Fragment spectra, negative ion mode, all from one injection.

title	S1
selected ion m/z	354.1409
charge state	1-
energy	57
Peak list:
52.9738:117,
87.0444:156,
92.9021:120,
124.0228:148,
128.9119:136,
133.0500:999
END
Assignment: Not annotated. tR 145 s.

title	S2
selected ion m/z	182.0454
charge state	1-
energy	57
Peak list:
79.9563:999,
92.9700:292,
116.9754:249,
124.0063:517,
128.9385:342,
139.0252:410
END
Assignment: Not annotated. tR 148 s.

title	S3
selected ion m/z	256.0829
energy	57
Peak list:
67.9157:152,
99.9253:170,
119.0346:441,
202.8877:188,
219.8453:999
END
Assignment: Unassigned. tR 149 s.

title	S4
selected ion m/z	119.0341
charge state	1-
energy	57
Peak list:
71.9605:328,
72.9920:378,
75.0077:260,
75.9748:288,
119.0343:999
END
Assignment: The ion is C4H7O4-. (p = 0.92). tR 154 s.
Assigned peaks: m/z 72.9920 C2HO3-; m/z 75.0077 C2H3O3-; m/z 119.0343 C4H7O4- (precursor)

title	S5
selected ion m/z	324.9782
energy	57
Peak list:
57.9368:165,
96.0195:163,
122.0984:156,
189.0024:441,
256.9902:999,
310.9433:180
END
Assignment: Not annotated. tR 155 s.

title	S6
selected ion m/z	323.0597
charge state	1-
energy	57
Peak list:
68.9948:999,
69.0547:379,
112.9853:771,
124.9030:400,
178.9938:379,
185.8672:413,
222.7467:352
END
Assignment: No annotation. tR 157 s.

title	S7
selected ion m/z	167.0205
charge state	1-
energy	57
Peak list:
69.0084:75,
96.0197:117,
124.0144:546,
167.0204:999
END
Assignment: C5H4N4O3, seen as [M-H]-; assigned to Uric acid, O=c1[nH]c(=O)c2[nH]c(O)nc2[nH]1. (p = 0.96). tR 158 s.
Structure candidates for C5H4N4O3 [M-H]-, most likely first: 96% Uric acid, O=c1[nH]c(=O)c2[nH]c(O)nc2[nH]1; 4% other
Assigned peaks: m/z 69.0084 C2HN2O-; m/z 96.0197 C3H2N3O-; m/z 124.0144 C4H2N3O2-; m/z 167.0204 C5H3N4O3- (precursor)

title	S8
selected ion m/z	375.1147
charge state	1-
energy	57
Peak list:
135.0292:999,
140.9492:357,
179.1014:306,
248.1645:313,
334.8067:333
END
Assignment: Unassigned. tR 158 s.

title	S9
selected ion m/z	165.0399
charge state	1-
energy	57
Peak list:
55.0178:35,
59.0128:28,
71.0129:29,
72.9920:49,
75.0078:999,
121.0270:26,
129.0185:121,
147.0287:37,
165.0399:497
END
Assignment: The ion is C5H9O6-. (p = 1.00). tR 160 s.
Assigned peaks: m/z 72.9920 C2HO3-; m/z 75.0078 C2H3O3-; m/z 129.0185 C5H5O4-; m/z 165.0399 C5H9O6- (precursor)

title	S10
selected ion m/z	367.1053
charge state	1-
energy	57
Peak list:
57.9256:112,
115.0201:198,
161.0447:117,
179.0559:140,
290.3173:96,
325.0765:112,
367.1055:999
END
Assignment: Not annotated. tR 161 s.

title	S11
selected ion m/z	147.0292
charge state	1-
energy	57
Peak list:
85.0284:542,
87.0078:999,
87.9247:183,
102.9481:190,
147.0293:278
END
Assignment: The ion is C5H7O5-. (p = 0.99). tR 161 s.
Assigned peaks: m/z 85.0284 C4H5O2-; m/z 87.0078 C3H3O3-; m/z 147.0293 C5H7O5- (precursor)

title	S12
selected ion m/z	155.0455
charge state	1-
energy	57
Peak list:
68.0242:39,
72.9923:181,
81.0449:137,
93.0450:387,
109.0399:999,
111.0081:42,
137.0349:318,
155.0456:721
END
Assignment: The ion is C6H7N2O3-. (p = 1.00). tR 164 s.
Assigned peaks: m/z 72.9923 C2HO3-; m/z 81.0449 C4H5N2-; m/z 93.0450 C5H5N2-; m/z 109.0399 C5H5N2O-; m/z 111.0081 C5H3O3-; m/z 137.0349 C6H5N2O2-; m/z 155.0456 C6H7N2O3- (precursor)

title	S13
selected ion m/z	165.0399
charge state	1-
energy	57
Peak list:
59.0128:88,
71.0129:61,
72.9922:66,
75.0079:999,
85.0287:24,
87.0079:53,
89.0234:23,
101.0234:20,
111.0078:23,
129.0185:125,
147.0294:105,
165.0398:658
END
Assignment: The ion is C5H9O6-. (p = 1.00). tR 164 s.
Assigned peaks: m/z 59.0128 C2H3O2-; m/z 71.0129 C3H3O2-; m/z 72.9922 C2HO3-; m/z 75.0079 C2H3O3-; m/z 87.0079 C3H3O3-; m/z 129.0185 C5H5O4-; m/z 147.0294 C5H7O5-; m/z 165.0398 C5H9O6- (precursor)

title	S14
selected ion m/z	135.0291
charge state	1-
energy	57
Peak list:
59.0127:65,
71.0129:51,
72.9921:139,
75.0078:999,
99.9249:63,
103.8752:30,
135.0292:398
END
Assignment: The ion is C4H7O5-. (p = 0.99). tR 165 s.
Assigned peaks: m/z 59.0127 C2H3O2-; m/z 71.0129 C3H3O2-; m/z 72.9921 C2HO3-; m/z 75.0078 C2H3O3-; m/z 135.0292 C4H7O5- (precursor)

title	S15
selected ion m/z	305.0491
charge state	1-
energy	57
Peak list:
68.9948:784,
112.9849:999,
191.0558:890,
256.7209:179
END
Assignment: The ion is C9H12F3O8-. This ion alone may not settle the call. (p = 0.98). tR 166 s.
Assigned peaks: m/z 68.9948 CF3-; m/z 112.9849 C2F3O2-; m/z 191.0558 C7H11O6-

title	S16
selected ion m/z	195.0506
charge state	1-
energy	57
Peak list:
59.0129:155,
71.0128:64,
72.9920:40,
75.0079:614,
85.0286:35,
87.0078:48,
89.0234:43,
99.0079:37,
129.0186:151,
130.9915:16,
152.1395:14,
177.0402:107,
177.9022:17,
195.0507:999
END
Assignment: C6H12O7, [M-H]-: Gluconic acid or an isomer (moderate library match). O=C(O)C(O)C(O)C(O)C(O)CO. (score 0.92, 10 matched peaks). tR 167 s.
Assigned peaks: m/z 59.0129 C2H3O2-; m/z 71.0128 C3H3O2-; m/z 72.9920 C2HO3-; m/z 75.0079 C2H3O3-; m/z 85.0286 C4H5O2-; m/z 87.0078 C3H3O3-; m/z 89.0234 C3H5O3-; m/z 99.0079 C4H3O3-; m/z 129.0186 C5H5O4-; m/z 177.0402 C6H9O6-; m/z 195.0507 C6H11O7- (precursor)

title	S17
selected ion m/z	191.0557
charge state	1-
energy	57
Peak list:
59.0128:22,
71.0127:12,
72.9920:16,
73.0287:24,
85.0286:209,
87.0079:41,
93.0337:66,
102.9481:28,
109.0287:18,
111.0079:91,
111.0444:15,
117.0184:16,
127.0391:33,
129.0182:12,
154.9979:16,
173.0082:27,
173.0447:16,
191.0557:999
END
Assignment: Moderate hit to Quinic acid, C1(O)(C(=O)O)CC(O)C(O)C(O)C1; C7H12O6 as [M-H]-. The formula is firmer than the structure. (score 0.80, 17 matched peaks) Co-elutes with S15, which gives this ion as a fragment: possibly formed in the source. tR 167 s.
Assigned peaks: m/z 59.0128 C2H3O2-; m/z 71.0127 C3H3O2-; m/z 73.0287 C3H5O2-; m/z 85.0286 C4H5O2-; m/z 87.0079 C3H3O3-; m/z 93.0337 C6H5O-; m/z 109.0287 C6H5O2-; m/z 111.0444 C6H7O2-; m/z 127.0391 C6H7O3-; m/z 173.0447 C7H9O5-; m/z 191.0557 C7H11O6- (precursor)

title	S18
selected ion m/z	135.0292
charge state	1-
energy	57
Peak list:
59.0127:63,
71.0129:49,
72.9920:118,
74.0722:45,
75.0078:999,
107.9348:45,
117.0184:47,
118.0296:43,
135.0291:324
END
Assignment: [M-H]- of Threonic acid (C4H8O5); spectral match. O=C(O)C(O)C(O)CO Isomers are not excluded. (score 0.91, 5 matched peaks). tR 169 s.
Assigned peaks: m/z 59.0127 C2H3O2- acetate or sugar cross-ring ion; m/z 71.0129 C3H3O2-; m/z 72.9920 C2HO3-; m/z 75.0078 C2H3O3-; m/z 117.0184 C4H5O4-; m/z 135.0291 C4H7O5- (precursor)

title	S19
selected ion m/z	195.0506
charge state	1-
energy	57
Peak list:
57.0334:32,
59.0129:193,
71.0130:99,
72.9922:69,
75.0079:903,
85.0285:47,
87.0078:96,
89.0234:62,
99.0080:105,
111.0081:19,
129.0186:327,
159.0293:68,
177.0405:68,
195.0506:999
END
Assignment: [M-H]- of C6H12O7. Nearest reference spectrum Gluconic acid, OC(C(O)C(=O)O)C(O)C(O)CO; the fit is partial, so an isomer is as likely. Stereochemistry is not determined. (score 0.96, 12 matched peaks). tR 171 s.
Assigned peaks: m/z 57.0334 C3H5O-; m/z 59.0129 C2H3O2-; m/z 71.0130 C3H3O2-; m/z 72.9922 C2HO3-; m/z 75.0079 C2H3O3-; m/z 85.0285 C4H5O2-; m/z 87.0078 C3H3O3-; m/z 89.0234 C3H5O3-; m/z 99.0080 C4H3O3-; m/z 129.0186 C5H5O4-; m/z 159.0293 C6H7O5-; m/z 177.0405 C6H9O6-; m/z 195.0506 C6H11O7- (precursor)

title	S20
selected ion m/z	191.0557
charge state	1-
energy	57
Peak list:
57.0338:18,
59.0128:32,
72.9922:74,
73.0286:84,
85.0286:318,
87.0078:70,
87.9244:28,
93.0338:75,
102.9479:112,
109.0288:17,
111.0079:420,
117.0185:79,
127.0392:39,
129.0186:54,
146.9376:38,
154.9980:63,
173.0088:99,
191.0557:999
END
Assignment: The ion is C7H11O6-. (p = 0.95). tR 171 s.
Assigned peaks: m/z 57.0338 C3H5O-; m/z 59.0128 C2H3O2-; m/z 72.9922 C2HO3-; m/z 73.0286 C3H5O2-; m/z 85.0286 C4H5O2-; m/z 87.0078 C3H3O3-; m/z 93.0338 C6H5O-; m/z 109.0288 C6H5O2-; m/z 111.0079 C5H3O3-; m/z 117.0185 C4H5O4-; m/z 127.0392 C6H7O3-; m/z 129.0186 C5H5O4-; m/z 191.0557 C7H11O6- (precursor)

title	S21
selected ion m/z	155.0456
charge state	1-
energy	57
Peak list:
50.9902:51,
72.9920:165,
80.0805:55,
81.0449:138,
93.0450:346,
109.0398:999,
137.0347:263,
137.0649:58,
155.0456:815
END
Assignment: The ion is C6H7N2O3-. Class: Azoles. (p = 1.00). tR 173 s.
Assigned peaks: m/z 72.9920 C2HO3-; m/z 81.0449 C4H5N2-; m/z 93.0450 C5H5N2-; m/z 109.0398 C5H5N2O-; m/z 137.0347 C6H5N2O2-; m/z 155.0456 C6H7N2O3- (precursor)

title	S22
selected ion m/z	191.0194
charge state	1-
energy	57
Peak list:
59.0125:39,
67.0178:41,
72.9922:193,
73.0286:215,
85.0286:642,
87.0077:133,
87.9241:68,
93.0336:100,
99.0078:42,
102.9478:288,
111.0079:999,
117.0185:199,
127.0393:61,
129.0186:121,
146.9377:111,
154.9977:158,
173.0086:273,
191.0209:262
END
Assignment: Likely formula C6H8O7 ([M-H]-, ion C6H7O7-). (p = 0.98). tR 173 s.
Structure candidates for C6H8O7 [M-H]-, most likely first: 28% Citric acid, O=C(O)CC(O)(CC(=O)O)C(=O)O; 14% Isocitric acid, O=C(O)CC(C(=O)O)C(O)C(=O)O; 3% 2-(dioxiran-3-ylmethyl)-2-hydroxybutanedioic acid, O=C(O)CC(O)(CC1OO1)C(=O)O; 55% other
Assigned peaks: m/z 67.0178 C4H3O-; m/z 72.9922 C2HO3-; m/z 73.0286 C3H5O2-; m/z 85.0286 C4H5O2-; m/z 87.0077 C3H3O3-; m/z 99.0078 C4H3O3-; m/z 111.0079 C5H3O3-; m/z 117.0185 C4H5O4-; m/z 129.0186 C5H5O4-; m/z 173.0086 C6H5O6-

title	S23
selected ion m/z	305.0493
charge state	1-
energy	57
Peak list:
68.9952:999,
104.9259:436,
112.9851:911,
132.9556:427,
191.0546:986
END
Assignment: The ion is C9H12F3O8-. This ion alone may not settle the call. (p = 0.93). tR 174 s.
Assigned peaks: m/z 68.9952 CF3-; m/z 112.9851 C2F3O2-; m/z 191.0546 C7H11O6-

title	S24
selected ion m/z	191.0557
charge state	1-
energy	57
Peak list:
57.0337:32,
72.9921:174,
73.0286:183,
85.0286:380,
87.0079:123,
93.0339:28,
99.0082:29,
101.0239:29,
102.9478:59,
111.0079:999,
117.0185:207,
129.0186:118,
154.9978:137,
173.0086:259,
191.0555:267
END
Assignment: The ion is C7H11O6-. (p = 0.95). tR 176 s.
Assigned peaks: m/z 72.9921 C2HO3-; m/z 73.0286 C3H5O2-; m/z 85.0286 C4H5O2-; m/z 87.0079 C3H3O3-; m/z 111.0079 C5H3O3-; m/z 117.0185 C4H5O4-; m/z 129.0186 C5H5O4-; m/z 191.0555 C7H11O6- (precursor)

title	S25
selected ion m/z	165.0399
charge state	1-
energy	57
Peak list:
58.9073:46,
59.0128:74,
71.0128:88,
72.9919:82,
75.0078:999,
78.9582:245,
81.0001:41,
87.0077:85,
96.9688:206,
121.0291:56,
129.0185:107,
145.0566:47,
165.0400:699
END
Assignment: The ion is C5H9O6-. Class: Organooxygen compounds. (p = 1.00). tR 177 s.
Assigned peaks: m/z 59.0128 C2H3O2-; m/z 71.0128 C3H3O2-; m/z 72.9919 C2HO3-; m/z 75.0078 C2H3O3-; m/z 87.0077 C3H3O3-; m/z 129.0185 C5H5O4-; m/z 165.0400 C5H9O6- (precursor)

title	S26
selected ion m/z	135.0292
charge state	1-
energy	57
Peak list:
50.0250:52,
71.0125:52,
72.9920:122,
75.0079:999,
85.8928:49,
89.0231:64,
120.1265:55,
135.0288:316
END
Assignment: The ion is C4H7O5-. (p = 0.99). tR 178 s.
Assigned peaks: m/z 71.0125 C3H3O2-; m/z 72.9920 C2HO3-; m/z 75.0079 C2H3O3-; m/z 89.0231 C3H5O3-; m/z 135.0288 C4H7O5- (precursor)

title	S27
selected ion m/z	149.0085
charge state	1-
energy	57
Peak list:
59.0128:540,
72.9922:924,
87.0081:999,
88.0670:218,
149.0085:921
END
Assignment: C4H6O6, seen as [M-H]-; assigned to Tartaric acid, O=C(O)C(O)C(O)C(=O)O. (p = 0.92). tR 178 s.
Structure candidates for C4H6O6 [M-H]-, most likely first: 92% Tartaric acid, O=C(O)C(O)C(O)C(=O)O; 8% other
Assigned peaks: m/z 59.0128 C2H3O2- acetate or sugar cross-ring ion; m/z 72.9922 C2HO3-; m/z 87.0081 C3H3O3-; m/z 149.0085 C4H5O6- (precursor)

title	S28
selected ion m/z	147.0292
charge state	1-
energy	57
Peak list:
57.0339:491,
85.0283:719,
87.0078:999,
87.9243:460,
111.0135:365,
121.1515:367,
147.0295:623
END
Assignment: The ion is C5H7O5-. (p = 0.92). tR 179 s.
Assigned peaks: m/z 57.0339 C3H5O-; m/z 85.0283 C4H5O2-; m/z 87.0078 C3H3O3-; m/z 147.0295 C5H7O5- (precursor)

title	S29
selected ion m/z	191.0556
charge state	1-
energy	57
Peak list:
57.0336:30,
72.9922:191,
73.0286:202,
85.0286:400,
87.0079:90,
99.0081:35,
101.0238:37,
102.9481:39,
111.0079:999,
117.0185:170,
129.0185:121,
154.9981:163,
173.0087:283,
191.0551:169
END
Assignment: The ion is C7H11O6-. (p = 0.95). tR 180 s.
Assigned peaks: m/z 72.9922 C2HO3-; m/z 73.0286 C3H5O2-; m/z 85.0286 C4H5O2-; m/z 87.0079 C3H3O3-; m/z 111.0079 C5H3O3-; m/z 117.0185 C4H5O4-; m/z 129.0185 C5H5O4-; m/z 191.0551 C7H11O6- (precursor)

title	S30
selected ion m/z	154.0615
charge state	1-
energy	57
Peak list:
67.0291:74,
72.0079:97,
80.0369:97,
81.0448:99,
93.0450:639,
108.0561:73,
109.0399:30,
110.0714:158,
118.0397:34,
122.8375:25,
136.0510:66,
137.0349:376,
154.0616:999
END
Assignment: histidine, C6H9N3O2, [M-H]-, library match (level 2). SMILES NC(Cc1cnc[nH]1)C(=O)O. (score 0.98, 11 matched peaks). tR 181 s.
Assigned peaks: m/z 67.0291 C3H3N2-; m/z 72.0079 C2H2NO2-; m/z 81.0448 C4H5N2- (piece *Cc1cnc[nH]1); m/z 93.0450 C5H5N2-; m/z 108.0561 C5H6N3-; m/z 109.0399 C5H5N2O-; m/z 110.0714 C5H8N3-; m/z 118.0397 C6H4N3-; m/z 136.0510 C6H6N3O-; m/z 137.0349 C6H5N2O2-; m/z 154.0616 C6H8N3O2- (precursor)

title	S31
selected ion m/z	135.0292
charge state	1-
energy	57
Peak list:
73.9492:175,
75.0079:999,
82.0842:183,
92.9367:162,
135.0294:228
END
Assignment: The ion is C4H7O5-. (p = 0.99). tR 182 s.
Assigned peaks: m/z 75.0079 C2H3O3-; m/z 135.0294 C4H7O5- (precursor)

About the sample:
Mass spectrometer: Thermo Q Exactive HF hybrid Orbitrap
Study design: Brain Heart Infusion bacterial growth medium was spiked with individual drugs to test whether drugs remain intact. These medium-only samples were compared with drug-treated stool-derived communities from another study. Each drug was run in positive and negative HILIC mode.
Run details: run type: medium control; medium: Brain Heart Infusion; material: bacterial growth medium; chromatography: HILIC; ACQUITY UPLC BEH Amide (150 x 2.1mm,1.7um)
Study: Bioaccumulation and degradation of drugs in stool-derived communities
